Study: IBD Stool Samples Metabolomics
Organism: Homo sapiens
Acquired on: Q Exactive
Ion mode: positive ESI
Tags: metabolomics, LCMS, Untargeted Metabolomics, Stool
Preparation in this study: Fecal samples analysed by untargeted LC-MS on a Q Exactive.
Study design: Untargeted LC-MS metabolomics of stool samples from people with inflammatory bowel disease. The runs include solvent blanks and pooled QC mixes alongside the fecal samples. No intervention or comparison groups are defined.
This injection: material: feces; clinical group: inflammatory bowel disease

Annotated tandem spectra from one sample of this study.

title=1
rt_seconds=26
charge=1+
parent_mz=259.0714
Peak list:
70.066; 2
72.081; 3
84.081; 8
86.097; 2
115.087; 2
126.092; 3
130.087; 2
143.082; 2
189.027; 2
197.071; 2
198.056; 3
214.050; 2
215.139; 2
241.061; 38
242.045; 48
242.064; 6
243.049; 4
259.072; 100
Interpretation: Ion C13H11N2O4+, likely [M+H]+ of C13H10N2O4; structure open. Confidence 0.83.
Assigned peaks: m/z 197.071 C12H9N2O+ loss of CH2O3; m/z 198.056 C12H8NO2+ loss of CH3NO2; m/z 241.061 C13H9N2O3+ loss of H2O; m/z 242.045 C13H8NO4+ loss of NH3; m/z 259.072 C13H11N2O4+ precursor

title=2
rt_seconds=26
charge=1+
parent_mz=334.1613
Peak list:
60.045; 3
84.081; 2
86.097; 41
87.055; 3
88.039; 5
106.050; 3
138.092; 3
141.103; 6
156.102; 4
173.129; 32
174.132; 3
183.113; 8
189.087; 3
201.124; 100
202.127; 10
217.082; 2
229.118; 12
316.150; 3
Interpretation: Ion C13H24N3O7+, likely [M+H]+ of C13H23N3O7; structure open. Confidence 0.98.
Assigned peaks: m/z 86.097 C5H12N+; m/z 88.039 C3H6NO2+; m/z 141.103 C7H13N2O+; m/z 156.102 C8H14NO2+; m/z 173.129 C8H17N2O2+; m/z 183.113 C9H15N2O2+; m/z 201.124 C9H17N2O3+; m/z 229.118 C10H17N2O4+

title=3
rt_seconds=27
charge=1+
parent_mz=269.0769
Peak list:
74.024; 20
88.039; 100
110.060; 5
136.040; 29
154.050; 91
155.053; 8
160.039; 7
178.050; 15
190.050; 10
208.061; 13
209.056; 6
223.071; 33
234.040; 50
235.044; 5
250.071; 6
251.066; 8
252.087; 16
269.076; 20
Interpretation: Ion C11H13N2O6+, likely [M+H]+ of C11H12N2O6; structure open. Confidence 0.98.
Assigned peaks: m/z 74.024 C2H4NO2+; m/z 88.039 C3H6NO2+; m/z 110.060 C6H8NO+; m/z 136.040 C7H6NO2+; m/z 154.050 C7H8NO3+; m/z 160.039 C9H6NO2+; m/z 178.050 C9H8NO3+ loss of C2H5NO3; m/z 190.050 C10H8NO3+ loss of CH5NO3; m/z 208.061 C10H10NO4+ loss of CH3NO2; m/z 209.056 C9H9N2O4+ loss of C2H4O2; m/z 223.071 C10H11N2O4+ loss of CH2O2; m/z 234.040 C11H8NO5+ loss of H2O + NH3; m/z 251.066 C11H11N2O5+ loss of H2O; m/z 269.076 C11H13N2O6+ precursor
Possible structures for C11H12N2O6 [M+H]+ (probability): 3-[(2-amino-3-carboxypropanoyl)amino]-4-hydroxybenzoic acid, NC(CC(=O)O)C(=O)Nc1cc(C(=O)O)ccc1O: 8%; NC(CC(=O)O)C(=O)Nc1ccc(O)c(C(=O)O)c1: 4%; NC(CC(=O)Nc1ccc(O)c(C(=O)O)c1)C(=O)O (in silico): 3%; other: 85%

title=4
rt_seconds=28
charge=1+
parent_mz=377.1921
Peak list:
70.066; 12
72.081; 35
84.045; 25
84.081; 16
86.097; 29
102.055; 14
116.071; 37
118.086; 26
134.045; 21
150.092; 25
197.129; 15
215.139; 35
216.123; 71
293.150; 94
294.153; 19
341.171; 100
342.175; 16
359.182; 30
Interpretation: Ion C16H29N2O8+, likely [M+H]+ of C16H28N2O8; structure open. Class: Carboxylic acids and derivatives. Confidence 0.87.
Assigned peaks: m/z 70.066 C4H8N+; m/z 72.081 C4H10N+; m/z 84.045 C4H6NO+; m/z 84.081 C5H10N+; m/z 86.097 C5H12N+; m/z 102.055 C4H8NO2+; m/z 116.071 C5H10NO2+; m/z 118.086 C5H12NO2+; m/z 134.045 C4H8NO4+; m/z 150.092 C9H12NO+; m/z 197.129 C10H17N2O2+; m/z 215.139 C10H19N2O3+; m/z 216.123 C10H18NO4+; m/z 293.150 C15H21N2O4+ loss of CH8O4; m/z 341.171 C16H25N2O6+ loss of 2 H2O; m/z 359.182 C16H27N2O7+ loss of H2O
Possible structures for C16H28N2O8 [M+H]+ (probability): CC(C)C(NCC(=O)C(O)C(O)C(O)CO)C(=O)N1CCCC1C(=O)O (in silico): 9%; CC(C)C(NCC1(O)OC(CO)C(O)C1O)C(=O)N1CCCC1C(=O)O (in silico): 5%; other: 86%

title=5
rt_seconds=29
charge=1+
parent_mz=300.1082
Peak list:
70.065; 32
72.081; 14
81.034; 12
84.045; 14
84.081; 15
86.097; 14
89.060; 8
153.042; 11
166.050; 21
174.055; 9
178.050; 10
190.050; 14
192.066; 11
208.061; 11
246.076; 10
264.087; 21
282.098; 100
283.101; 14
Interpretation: Ion C13H18NO7+, likely [M+H]+ of C13H17NO7; structure open. Class: Benzene and substituted derivatives. Confidence 0.97.
Assigned peaks: m/z 70.065 C4H8N+; m/z 72.081 C4H10N+; m/z 81.034 C5H5O+; m/z 84.045 C4H6NO+; m/z 84.081 C5H10N+; m/z 86.097 C5H12N+; m/z 89.060 C4H9O2+; m/z 153.042 C7H7NO3+•; m/z 166.050 C8H8NO3+; m/z 174.055 C10H8NO2+; m/z 178.050 C9H8NO3+; m/z 190.050 C10H8NO3+; m/z 192.066 C10H10NO3+; m/z 208.061 C10H10NO4+ loss of C3H8O3; m/z 246.076 C13H12NO4+ loss of 3 H2O; m/z 264.087 C13H14NO5+ loss of 2 H2O; m/z 282.098 C13H16NO6+ loss of H2O

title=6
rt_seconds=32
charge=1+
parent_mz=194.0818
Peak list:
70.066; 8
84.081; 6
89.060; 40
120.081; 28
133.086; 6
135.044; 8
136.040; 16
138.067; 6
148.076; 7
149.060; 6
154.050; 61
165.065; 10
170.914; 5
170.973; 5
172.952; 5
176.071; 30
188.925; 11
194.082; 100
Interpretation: Ion formula C10H12NO3+; adduct and structure open. Confidence 0.99.
Assigned peaks: m/z 70.066 C4H8N+; m/z 89.060 C4H9O2+; m/z 120.081 C8H10N+ loss of C2H2O3; m/z 135.044 C8H7O2+ loss of C2H5NO; m/z 136.040 C7H6NO2+ loss of C3H6O; m/z 148.076 C9H10NO+ loss of CH2O2; m/z 149.060 C9H9O2+ loss of CH3NO; m/z 154.050 C7H8NO3+ loss of C3H4; m/z 176.071 C10H10NO2+ loss of H2O; m/z 194.082 C10H12NO3+ precursor

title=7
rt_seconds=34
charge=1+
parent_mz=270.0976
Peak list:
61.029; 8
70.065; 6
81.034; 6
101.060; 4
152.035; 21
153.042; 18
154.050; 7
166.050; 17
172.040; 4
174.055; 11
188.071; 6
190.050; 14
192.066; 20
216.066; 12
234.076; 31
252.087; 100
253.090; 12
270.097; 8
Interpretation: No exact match. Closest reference: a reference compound, O=C(O)c1ccc(O)c(NCC(O)C(O)CO)c1 ([M+H]+ 258.0972), shifted by +12.0000 (+C). (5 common, 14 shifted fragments) So [M+H]+ of C12H15NO6. The link is tentative.
Assigned peaks: m/z 61.029 C2H5O2+; m/z 81.034 C5H5O+; m/z 152.035 C7H6NO3+; m/z 153.042 C7H7NO3+•; m/z 154.050 C7H8NO3+; m/z 166.050 C8H8NO3+; m/z 172.040 C10H6NO2+ loss of C2H10O4; m/z 174.055 C10H8NO2+ loss of C2H8O4; m/z 188.071 C11H10NO2+ loss of CH6O4; m/z 190.050 C10H8NO3+ loss of C2H8O3; m/z 192.066 C10H10NO3+ loss of C2H6O3; m/z 216.066 C12H10NO3+ loss of 3 H2O; m/z 234.076 C12H12NO4+ loss of 2 H2O; m/z 252.087 C12H14NO5+ loss of H2O; m/z 270.097 C12H16NO6+ precursor

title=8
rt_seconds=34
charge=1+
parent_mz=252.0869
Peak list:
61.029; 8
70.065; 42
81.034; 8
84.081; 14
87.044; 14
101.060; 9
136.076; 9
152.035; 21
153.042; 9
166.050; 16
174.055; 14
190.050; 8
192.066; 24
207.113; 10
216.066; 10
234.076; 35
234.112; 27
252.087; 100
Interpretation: Ion formula C12H14NO5+; adduct and structure open. Confidence 0.99.
Assigned peaks: m/z 61.029 C2H5O2+; m/z 70.065 C4H8N+; m/z 81.034 C5H5O+; m/z 84.081 C5H10N+; m/z 87.044 C4H7O2+; m/z 101.060 C5H9O2+; m/z 136.076 C8H10NO+; m/z 152.035 C7H6NO3+; m/z 153.042 C7H7NO3+•; m/z 166.050 C8H8NO3+ loss of C4H6O2; m/z 174.055 C10H8NO2+ loss of C2H6O3; m/z 190.050 C10H8NO3+ loss of C2H6O2; m/z 192.066 C10H10NO3+ loss of C2H4O2; m/z 216.066 C12H10NO3+ loss of 2 H2O; m/z 234.076 C12H12NO4+ loss of H2O; m/z 252.087 C12H14NO5+ precursor

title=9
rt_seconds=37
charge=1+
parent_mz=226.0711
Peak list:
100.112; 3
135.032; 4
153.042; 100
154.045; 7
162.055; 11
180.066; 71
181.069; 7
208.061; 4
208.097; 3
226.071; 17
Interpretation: Ion C10H12NO5+, likely [M+H]+ of C10H11NO5; structure open. Confidence 1.00.
Assigned peaks: m/z 153.042 C7H7NO3+•; m/z 162.055 C9H8NO2+ loss of CH2O2 + H2O; m/z 180.066 C9H10NO3+ loss of CH2O2; m/z 208.061 C10H10NO4+ loss of H2O; m/z 226.071 C10H12NO5+ precursor
Possible structures for C10H11NO5 [M+H]+ (probability): CC(Nc1cc(C(=O)O)ccc1O)C(=O)O: 30%; other: 70%

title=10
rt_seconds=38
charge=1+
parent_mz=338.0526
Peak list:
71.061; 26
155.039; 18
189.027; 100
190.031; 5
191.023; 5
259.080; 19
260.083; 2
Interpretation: Best structure, with high confidence: famotidine, NC(N)=Nc1nc(CSCCC(N)=NS(N)(=O)=O)cs1 (C8H15N7O2S3, [M+H]+). Class: Azoles. Confidence 0.95.
Assigned peaks: m/z 71.061 C3H7N2+; m/z 155.039 C5H7N4S+ (*Cc1csc(N=C(N)N)n1); m/z 189.027 C5H9N4S2+ (*SCc1csc(N=C(N)N)n1); m/z 259.080 C8H15N6S2+ (*N=C(N)CCSCc1csc(N=C(N)N)n1)
Possible structures for C8H15N7O2S3 [M+H]+ (probability): famotidine, NC(N)=Nc1nc(CSCCC(N)=NS(N)(=O)=O)cs1: 95%; other: 5%

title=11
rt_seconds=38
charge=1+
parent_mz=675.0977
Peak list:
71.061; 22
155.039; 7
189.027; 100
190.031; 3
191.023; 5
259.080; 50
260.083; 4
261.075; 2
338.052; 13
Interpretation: Unassigned.

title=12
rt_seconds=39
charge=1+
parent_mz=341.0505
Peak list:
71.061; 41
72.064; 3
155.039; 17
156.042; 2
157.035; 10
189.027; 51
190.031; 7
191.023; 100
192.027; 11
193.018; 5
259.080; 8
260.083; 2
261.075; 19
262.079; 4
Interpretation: Unknown.

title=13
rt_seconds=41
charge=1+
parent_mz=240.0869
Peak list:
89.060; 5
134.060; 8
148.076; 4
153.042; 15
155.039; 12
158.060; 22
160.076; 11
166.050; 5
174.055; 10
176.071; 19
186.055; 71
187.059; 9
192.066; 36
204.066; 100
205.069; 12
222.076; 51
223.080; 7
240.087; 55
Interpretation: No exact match. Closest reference: a known compound, O=C(O)c1cccc(O)c1NCC(O)CO ([M+H]+ 228.0866), shifted by +12.0000 (+C). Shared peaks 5, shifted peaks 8. Likely C11H13NO5, observed as [M+H]+. Treat the relationship as a lead only.
Assigned peaks: m/z 134.060 C8H8NO+; m/z 148.076 C9H10NO+ loss of C2H4O4; m/z 158.060 C10H8NO+ loss of CH6O4; m/z 160.076 C10H10NO+ loss of CH4O4; m/z 166.050 C8H8NO3+ loss of C3H6O2; m/z 174.055 C10H8NO2+ loss of CH6O3; m/z 176.071 C10H10NO2+ loss of CH2O2 + H2O; m/z 186.055 C11H8NO2+ loss of 3 H2O; m/z 192.066 C10H10NO3+ loss of CH4O2; m/z 204.066 C11H10NO3+ loss of 2 H2O; m/z 222.076 C11H12NO4+ loss of H2O; m/z 240.087 C11H14NO5+ precursor

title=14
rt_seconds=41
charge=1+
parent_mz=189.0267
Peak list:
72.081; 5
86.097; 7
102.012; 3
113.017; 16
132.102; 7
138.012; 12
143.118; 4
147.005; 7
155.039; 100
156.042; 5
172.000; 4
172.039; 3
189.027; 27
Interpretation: Ion C5H9N4S2+, likely [M+H]+ of C5H8N4S2; structure open. Class: Azoles. Confidence 0.99.
Assigned peaks: m/z 113.017 C4H5N2S+ loss of CH4N2S; m/z 138.012 C5H4N3S+ loss of H5NS; m/z 147.005 C4H7N2S2+ loss of CH2N2; m/z 155.039 C5H7N4S+ loss of H2S; m/z 189.027 C5H9N4S2+ precursor
Possible structures for C5H8N4S2 [M+H]+ (probability): 2-[4-(sulfanylmethyl)-1,3-thiazol-2-yl]guanidine, NC(N)=Nc1nc(CS)cs1: 45%; other: 55%

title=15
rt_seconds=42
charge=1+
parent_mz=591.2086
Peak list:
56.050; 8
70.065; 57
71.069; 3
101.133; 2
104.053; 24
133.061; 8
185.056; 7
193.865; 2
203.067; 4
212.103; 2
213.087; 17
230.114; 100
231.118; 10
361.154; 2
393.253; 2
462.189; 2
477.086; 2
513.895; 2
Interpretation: Ion formula C22H35N6O11S+; adduct and structure open. Confidence 0.99.
Assigned peaks: m/z 56.050 C3H6N+; m/z 70.065 C4H8N+; m/z 104.053 C4H10NS+; m/z 133.061 C4H9N2O3+; m/z 185.056 C7H9N2O4+; m/z 213.087 C9H13N2O4+; m/z 230.114 C9H16N3O4+

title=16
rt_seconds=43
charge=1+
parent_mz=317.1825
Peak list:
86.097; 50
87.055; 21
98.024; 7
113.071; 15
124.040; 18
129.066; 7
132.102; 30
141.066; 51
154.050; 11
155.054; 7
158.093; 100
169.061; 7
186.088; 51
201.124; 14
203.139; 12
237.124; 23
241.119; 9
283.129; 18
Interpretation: Ion C13H25N4O5+, likely [M+H]+ of C13H24N4O5; structure open. Class: Polypeptides. Confidence 0.98.
Assigned peaks: m/z 86.097 C5H12N+; m/z 87.055 C3H7N2O+; m/z 98.024 C4H4NO2+; m/z 113.071 C5H9N2O+; m/z 124.040 C6H6NO2+; m/z 129.066 C5H9N2O2+; m/z 132.102 C6H14NO2+; m/z 141.066 C6H9N2O2+; m/z 154.050 C7H8NO3+; m/z 158.093 C6H12N3O2+; m/z 169.061 C7H9N2O3+; m/z 186.088 C7H12N3O3+; m/z 201.124 C9H17N2O3+; m/z 203.139 C9H19N2O3+; m/z 237.124 C12H17N2O3+ loss of CH8N2O2; m/z 241.119 C11H17N2O4+ loss of C2H8N2O
Possible structures for C13H24N4O5 [M+H]+ (probability): Asn-Ala-Leu, CC(C)CC(NC(=O)C(C)NC(=O)C(N)CC(N)=O)C(=O)O: 19%; Asn-Ala-Ile, CCC(C)C(NC(=O)C(C)NC(=O)C(N)CC(N)=O)C(=O)O: 11%; other: 70%

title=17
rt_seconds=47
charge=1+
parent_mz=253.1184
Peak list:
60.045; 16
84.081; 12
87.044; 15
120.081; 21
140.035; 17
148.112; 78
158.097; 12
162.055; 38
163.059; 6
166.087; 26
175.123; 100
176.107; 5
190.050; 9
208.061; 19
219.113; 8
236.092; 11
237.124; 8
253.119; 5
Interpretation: Ion formula probably C12H17N2O4+. Confidence 0.81.
Assigned peaks: m/z 60.045 C2H6NO+; m/z 84.081 C5H10N+; m/z 87.044 C4H7O2+; m/z 120.081 C8H10N+; m/z 140.035 C6H6NO3+; m/z 148.112 C10H14N+; m/z 158.097 C11H12N+ loss of CH5NO4; m/z 162.055 C9H8NO2+ loss of C3H9NO2; m/z 166.087 C9H12NO2+ loss of C3H5NO2; m/z 175.123 C11H15N2+ loss of CH2O4; m/z 176.107 C11H14NO+ loss of CH3NO3; m/z 190.050 C10H8NO3+ loss of C2H9NO; m/z 208.061 C10H10NO4+ loss of C2H7N; m/z 236.092 C12H14NO4+ loss of NH3; m/z 253.119 C12H17N2O4+ precursor

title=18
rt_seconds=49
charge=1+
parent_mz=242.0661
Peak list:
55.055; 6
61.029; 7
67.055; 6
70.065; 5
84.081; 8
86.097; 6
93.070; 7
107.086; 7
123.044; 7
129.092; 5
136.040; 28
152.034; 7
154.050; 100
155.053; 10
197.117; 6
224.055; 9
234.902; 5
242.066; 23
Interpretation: Ion C10H12NO6+, likely [M+H]+ of C10H11NO6; structure open. Confidence 0.95.
Assigned peaks: m/z 55.055 C4H7+; m/z 61.029 C2H5O2+; m/z 67.055 C5H7+; m/z 70.065 C4H8N+; m/z 93.070 C7H9+; m/z 107.086 C8H11+; m/z 123.044 C7H7O2+; m/z 136.040 C7H6NO2+; m/z 152.034 C7H6NO3+ loss of C3H6O3; m/z 154.050 C7H8NO3+ loss of C3H4O3; m/z 224.055 C10H10NO5+ loss of H2O; m/z 242.066 C10H12NO6+ precursor

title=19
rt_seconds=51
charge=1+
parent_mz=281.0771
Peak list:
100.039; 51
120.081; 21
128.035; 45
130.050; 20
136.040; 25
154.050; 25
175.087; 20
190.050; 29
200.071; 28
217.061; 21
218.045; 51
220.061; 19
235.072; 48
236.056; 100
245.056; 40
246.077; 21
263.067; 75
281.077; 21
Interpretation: Ion formula C12H13N2O6+; adduct and structure open. Confidence 1.00.
Assigned peaks: m/z 100.039 C4H6NO2+; m/z 120.081 C8H10N+; m/z 128.035 C5H6NO3+; m/z 130.050 C5H8NO3+; m/z 136.040 C7H6NO2+; m/z 154.050 C7H8NO3+; m/z 175.087 C10H11N2O+; m/z 190.050 C10H8NO3+ loss of C2H5NO3; m/z 217.061 C11H9N2O3+ loss of CH2O2 + H2O; m/z 218.045 C11H8NO4+ loss of CH5NO2; m/z 220.061 C11H10NO4+ loss of CH3NO2; m/z 235.072 C11H11N2O4+ loss of CH2O2; m/z 236.056 C11H10NO5+ loss of CH3NO; m/z 245.056 C12H9N2O4+ loss of 2 H2O; m/z 263.067 C12H11N2O5+ loss of H2O; m/z 281.077 C12H13N2O6+ precursor

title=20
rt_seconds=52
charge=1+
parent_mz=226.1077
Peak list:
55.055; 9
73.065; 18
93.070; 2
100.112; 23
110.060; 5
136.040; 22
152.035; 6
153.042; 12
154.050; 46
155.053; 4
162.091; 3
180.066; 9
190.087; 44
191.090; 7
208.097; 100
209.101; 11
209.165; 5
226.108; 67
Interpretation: Ion C11H16NO4+, likely [M+H]+ of C11H15NO4; structure open. Confidence 0.99.
Assigned peaks: m/z 55.055 C4H7+; m/z 73.065 C4H9O+; m/z 110.060 C6H8NO+; m/z 136.040 C7H6NO2+ loss of C4H10O2; m/z 152.035 C7H6NO3+ loss of C4H10O; m/z 153.042 C7H7NO3+•; m/z 154.050 C7H8NO3+ loss of C4H8O; m/z 180.066 C9H10NO3+ loss of C2H6O; m/z 190.087 C11H12NO2+ loss of 2 H2O; m/z 208.097 C11H14NO3+ loss of H2O; m/z 226.108 C11H16NO4+ precursor
Possible structures for C11H15NO4 [M+H]+ (probability): CC(O)C(C)Nc1cc(C(=O)O)ccc1O (in silico): 13%; other: 87%

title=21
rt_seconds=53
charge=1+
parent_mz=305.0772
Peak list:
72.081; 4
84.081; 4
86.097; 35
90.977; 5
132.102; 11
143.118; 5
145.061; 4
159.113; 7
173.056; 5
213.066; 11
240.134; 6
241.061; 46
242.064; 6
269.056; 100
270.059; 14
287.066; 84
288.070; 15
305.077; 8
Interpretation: Ion C14H13N2O6+, likely [M+H]+ of C14H12N2O6; structure open. Confidence 0.98.
Assigned peaks: m/z 173.056 C6H9N2O4+; m/z 213.066 C12H9N2O2+ loss of C2H4O4; m/z 241.061 C13H9N2O3+ loss of CH2O2 + H2O; m/z 269.056 C14H9N2O4+ loss of 2 H2O; m/z 287.066 C14H11N2O5+ loss of H2O; m/z 305.077 C14H13N2O6+ precursor
Possible structures for C14H12N2O6 [M+H]+ (probability): O=C(O)C1Cc2cc3c(cc2NC1=O)NC(=O)C(C(=O)O)C3: 10%; other: 90%

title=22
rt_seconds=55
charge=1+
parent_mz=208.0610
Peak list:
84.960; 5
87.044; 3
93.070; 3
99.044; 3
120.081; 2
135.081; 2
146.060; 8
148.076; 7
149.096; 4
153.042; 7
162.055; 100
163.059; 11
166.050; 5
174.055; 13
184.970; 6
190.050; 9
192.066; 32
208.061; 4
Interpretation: Ion formula C10H10NO4+; adduct and structure open. Confidence 0.99.
Assigned peaks: m/z 146.060 C9H8NO+ loss of CH2O3; m/z 162.055 C9H8NO2+ loss of CH2O2; m/z 166.050 C8H8NO3+ loss of C2H2O; m/z 190.050 C10H8NO3+ loss of H2O; m/z 208.061 C10H10NO4+ precursor

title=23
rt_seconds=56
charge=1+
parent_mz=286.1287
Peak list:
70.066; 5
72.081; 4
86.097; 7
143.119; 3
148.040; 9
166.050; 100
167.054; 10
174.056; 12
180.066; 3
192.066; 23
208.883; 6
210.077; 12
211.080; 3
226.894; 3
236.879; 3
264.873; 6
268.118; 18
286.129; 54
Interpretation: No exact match. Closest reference: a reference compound, CC(Nc1cc(C(=O)O)ccc1O)C(O)O ([M+H]+ 228.0866), shifted by +58.0419 (+C3H6O). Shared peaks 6, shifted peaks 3. Formula C13H19NO6, [M+H]+. The scaffold is a hypothesis.
Assigned peaks: m/z 148.040 C8H6NO2+; m/z 166.050 C8H8NO3+; m/z 174.056 C10H8NO2+; m/z 180.066 C9H10NO3+; m/z 192.066 C10H10NO3+ loss of C3H10O3; m/z 210.077 C10H12NO4+ loss of C3H8O2; m/z 268.118 C13H18NO5+ loss of H2O; m/z 286.129 C13H20NO6+ precursor

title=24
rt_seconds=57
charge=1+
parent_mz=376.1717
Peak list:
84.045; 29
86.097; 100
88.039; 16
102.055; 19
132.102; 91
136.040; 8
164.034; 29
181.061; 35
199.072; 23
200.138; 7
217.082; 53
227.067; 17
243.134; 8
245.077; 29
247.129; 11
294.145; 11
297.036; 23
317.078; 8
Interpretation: Ion C15H26N3O8+, likely [M+H]+ of C15H25N3O8; structure open. Confidence 0.96.
Assigned peaks: m/z 84.045 C4H6NO+; m/z 86.097 C5H12N+; m/z 88.039 C3H6NO2+; m/z 102.055 C4H8NO2+; m/z 132.102 C6H14NO2+; m/z 136.040 C7H6NO2+; m/z 164.034 C8H6NO3+; m/z 181.061 C8H9N2O3+; m/z 199.072 C8H11N2O4+; m/z 217.082 C8H13N2O5+; m/z 227.067 C9H11N2O5+; m/z 243.134 C11H19N2O4+; m/z 245.077 C9H13N2O6+; m/z 247.129 C10H19N2O5+; m/z 294.145 C14H20N3O4+ loss of CH6O4
Possible structures for C15H25N3O8 [M+H]+ (probability): Asp-Glu-Leu, CC(C)CC(NC(=O)C(CCC(=O)O)NC(=O)C(N)CC(=O)O)C(=O)O: 10%; Asp-Glu-Ile, CCC(C)C(NC(=O)C(CCC(=O)O)NC(=O)C(N)CC(=O)O)C(=O)O: 7%; Glu-Asp-Ile, CCC(C)C(NC(=O)C(CC(=O)O)NC(=O)C(N)CCC(=O)O)C(=O)O: 4%; other: 79%

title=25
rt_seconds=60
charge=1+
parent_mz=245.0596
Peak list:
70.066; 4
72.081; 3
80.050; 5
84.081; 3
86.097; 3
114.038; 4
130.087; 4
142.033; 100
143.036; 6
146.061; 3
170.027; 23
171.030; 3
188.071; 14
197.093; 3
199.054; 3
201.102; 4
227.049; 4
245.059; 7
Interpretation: Ion C9H13N2O4S+, likely [M+H]+ of C9H12N2O4S; structure open. Confidence 0.94.
Assigned peaks: m/z 70.066 C4H8N+; m/z 80.050 C5H6N+; m/z 114.038 C5H8NS+; m/z 142.033 C6H8NOS+; m/z 170.027 C7H8NO2S+ loss of C2H5NO2; m/z 227.049 C9H11N2O3S+ loss of H2O; m/z 245.059 C9H13N2O4S+ precursor
Possible structures for C9H12N2O4S [M+H]+ (probability): O=C(O)CNC(=O)C1CSC2CCC(=O)N21 (in silico): 13%; Cc1sc(=O)n(CC(=O)NCC(=O)O)c1C: 6%; other: 81%

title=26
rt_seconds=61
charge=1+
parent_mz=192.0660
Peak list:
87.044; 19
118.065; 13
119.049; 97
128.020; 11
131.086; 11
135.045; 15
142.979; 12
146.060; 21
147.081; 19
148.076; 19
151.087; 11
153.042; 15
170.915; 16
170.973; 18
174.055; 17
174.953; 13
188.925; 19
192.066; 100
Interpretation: Ion formula C10H10NO3+; adduct and structure open. May be an in-source fragment. Confidence 0.94.
Assigned peaks: m/z 87.044 C4H7O2+; m/z 118.065 C8H8N+ loss of C2H2O3; m/z 119.049 C8H7O+ loss of C2H3NO2; m/z 135.045 C8H7O2+ loss of C2H3NO; m/z 146.060 C9H8NO+ loss of CH2O2; m/z 148.076 C9H10NO+ loss of CO2; m/z 153.042 C7H7NO3+•; m/z 174.055 C10H8NO2+ loss of H2O; m/z 192.066 C10H10NO3+ precursor

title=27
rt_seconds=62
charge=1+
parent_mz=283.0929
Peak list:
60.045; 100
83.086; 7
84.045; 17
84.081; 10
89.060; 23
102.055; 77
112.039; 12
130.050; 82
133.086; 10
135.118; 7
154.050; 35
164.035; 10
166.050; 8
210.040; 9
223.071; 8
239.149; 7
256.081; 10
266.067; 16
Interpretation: Ion C12H15N2O6+, likely [M+H]+ of C12H14N2O6; structure open. Confidence 0.94.
Assigned peaks: m/z 60.045 C2H6NO+; m/z 83.086 C6H11+; m/z 84.045 C4H6NO+; m/z 84.081 C5H10N+; m/z 89.060 C4H9O2+; m/z 102.055 C4H8NO2+; m/z 112.039 C5H6NO2+; m/z 130.050 C5H8NO3+; m/z 135.118 C10H15+; m/z 154.050 C7H8NO3+; m/z 164.035 C8H6NO3+; m/z 166.050 C8H8NO3+; m/z 210.040 C9H8NO5+ loss of C3H7NO; m/z 223.071 C10H11N2O4+ loss of C2H4O2; m/z 256.081 C11H14NO6+ loss of HCN; m/z 266.067 C12H12NO6+ loss of NH3

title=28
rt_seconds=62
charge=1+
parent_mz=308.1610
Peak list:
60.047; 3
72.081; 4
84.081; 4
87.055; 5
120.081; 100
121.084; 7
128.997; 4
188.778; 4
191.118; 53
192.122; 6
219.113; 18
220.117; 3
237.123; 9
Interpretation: Ion C15H22N3O4+, likely [M+H]+ of C15H21N3O4; structure open. Class: Polypeptides. Confidence 0.97.
Assigned peaks: m/z 84.081 C5H10N+; m/z 87.055 C3H7N2O+; m/z 120.081 C8H10N+; m/z 191.118 C11H15N2O+; m/z 219.113 C12H15N2O2+ loss of C3H7NO2; m/z 237.123 C12H17N2O3+ loss of C3H5NO
Possible structures for C15H21N3O4 [M+H]+ (probability): Phe-Ala-Ala, CC(NC(=O)C(C)NC(=O)C(N)Cc1ccccc1)C(=O)O: 45%; H-Ala-Phe-Ala-OH, CC(N)C(=O)NC(Cc1ccccc1)C(=O)NC(C)C(=O)O: 4%; other: 51%

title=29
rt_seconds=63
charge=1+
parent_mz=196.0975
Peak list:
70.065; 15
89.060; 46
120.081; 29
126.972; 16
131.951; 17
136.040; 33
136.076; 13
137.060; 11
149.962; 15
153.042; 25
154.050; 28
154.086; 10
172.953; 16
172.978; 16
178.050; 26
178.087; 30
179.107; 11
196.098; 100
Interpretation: Ion C10H14NO3+, likely [M+H]+ of C10H13NO3; structure open. Class: Benzene and substituted derivatives. Confidence 0.90.
Assigned peaks: m/z 70.065 C4H8N+; m/z 89.060 C4H9O2+; m/z 120.081 C8H10N+ loss of C2H4O3; m/z 136.040 C7H6NO2+ loss of C3H8O; m/z 136.076 C8H10NO+ loss of C2H4O2; m/z 137.060 C8H9O2+ loss of C2H5NO; m/z 153.042 C7H7NO3+•; m/z 154.050 C7H8NO3+ loss of C3H6; m/z 154.086 C8H12NO2+ loss of C2H2O; m/z 178.087 C10H12NO2+ loss of H2O; m/z 196.098 C10H14NO3+ precursor
Possible structures for C10H13NO3 [M+H]+ (probability): 4-hydroxy-3-(propan-2-ylamino)benzoic acid, CC(C)Nc1cc(C(=O)O)ccc1O: 11%; 4-hydroxy-3-(propylamino)benzoic acid, CCCNc1cc(C(=O)O)ccc1O: 5%; other: 84%
